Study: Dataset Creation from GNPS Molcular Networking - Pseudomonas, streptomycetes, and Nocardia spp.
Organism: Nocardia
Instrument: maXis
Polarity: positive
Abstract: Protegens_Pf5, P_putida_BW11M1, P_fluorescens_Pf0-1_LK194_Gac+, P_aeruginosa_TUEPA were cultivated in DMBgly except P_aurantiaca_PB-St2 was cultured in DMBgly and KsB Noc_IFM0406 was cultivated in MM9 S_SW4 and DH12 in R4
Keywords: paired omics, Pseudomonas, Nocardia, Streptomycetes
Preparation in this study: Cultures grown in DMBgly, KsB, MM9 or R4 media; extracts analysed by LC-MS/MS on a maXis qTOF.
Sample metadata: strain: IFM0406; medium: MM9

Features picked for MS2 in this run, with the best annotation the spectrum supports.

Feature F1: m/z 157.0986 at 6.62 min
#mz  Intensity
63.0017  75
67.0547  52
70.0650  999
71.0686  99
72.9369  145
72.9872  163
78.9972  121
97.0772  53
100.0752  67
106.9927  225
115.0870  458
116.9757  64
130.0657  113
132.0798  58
Ion C7H13N2O2+, likely [M+H]+ of C7H12N2O2; structure open.
Annotated peaks: 67.0547: C5H7+; 70.0650: C4H8N+; 97.0772: C5H9N2+; 100.0752: C5H10NO+; 115.0870: C5H11N2O+

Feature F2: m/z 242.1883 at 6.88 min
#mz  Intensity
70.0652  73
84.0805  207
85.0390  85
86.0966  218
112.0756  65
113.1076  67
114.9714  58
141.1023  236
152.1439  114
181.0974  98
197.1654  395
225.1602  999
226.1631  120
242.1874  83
Ion C12H24N3O2+, likely [M+H]+ of C12H23N3O2; structure open.
Ranked candidates for C12H23N3O2 [M+H]+: 3-(4-aminobutyl)-6-(2-methylpropyl)piperazine-2,5-dione, CC(C)CC1NC(=O)C(CCCCN)NC1=O, p=0.23; 3-(4-aminobutyl)-6-[(2S)-butan-2-yl]piperazine-2,5-dione, CCC(C)C1NC(=O)C(CCCCN)NC1=O (in silico), p=0.10; other, p=0.67
Annotated peaks: 70.0652: C4H8N+; 84.0805: C5H10N+; 85.0390: C3H5N2O+; 86.0966: C5H12N+; 112.0756: C6H10NO+; 113.1076: C6H13N2+; 141.1023: C7H13N2O+; 152.1439: C10H18N+; 197.1654: C11H21N2O+; 225.1602: C12H21N2O2+; 242.1874: precursor

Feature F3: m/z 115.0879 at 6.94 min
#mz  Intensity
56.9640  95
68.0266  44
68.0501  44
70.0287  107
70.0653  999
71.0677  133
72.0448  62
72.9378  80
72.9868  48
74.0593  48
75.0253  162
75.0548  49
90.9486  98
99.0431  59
The ion is C5H11N2O+.
Ranked candidates: Ornithine, NCCCC(N)C(=O)O as [M+H-H2O]+, p=0.25; prolinamide, NC(=O)C1CCCN1 as [M+H]+, p=0.14; other, p=0.61
Annotated peaks: 68.0501: C4H6N+; 70.0287: C3H4NO+; 70.0653: C4H8N+; 72.0448: C3H6NO+; 74.0593: C3H8NO+; 75.0548: C2H7N2O+

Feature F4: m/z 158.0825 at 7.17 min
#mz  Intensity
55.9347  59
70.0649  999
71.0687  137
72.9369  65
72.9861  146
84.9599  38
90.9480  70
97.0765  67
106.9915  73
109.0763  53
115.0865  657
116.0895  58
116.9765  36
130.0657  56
The ion is C7H12NO3+. Likely class: Carboxylic acids and derivatives.
Annotated peaks: 70.0649: C4H8N+

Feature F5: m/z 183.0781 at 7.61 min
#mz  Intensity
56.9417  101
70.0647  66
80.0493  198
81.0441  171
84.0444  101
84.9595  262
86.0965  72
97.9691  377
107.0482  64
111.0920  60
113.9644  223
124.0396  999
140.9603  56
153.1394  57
Ion C8H11N2O3+, likely [M+H]+ of C8H10N2O3; structure open.
Annotated peaks: 70.0647: C4H8N+; 80.0493: C5H6N+; 81.0441: C4H5N2+; 84.0444: C4H6NO+; 107.0482: C7H7O+; 111.0920: C6H11N2+; 124.0396: C6H6NO2+
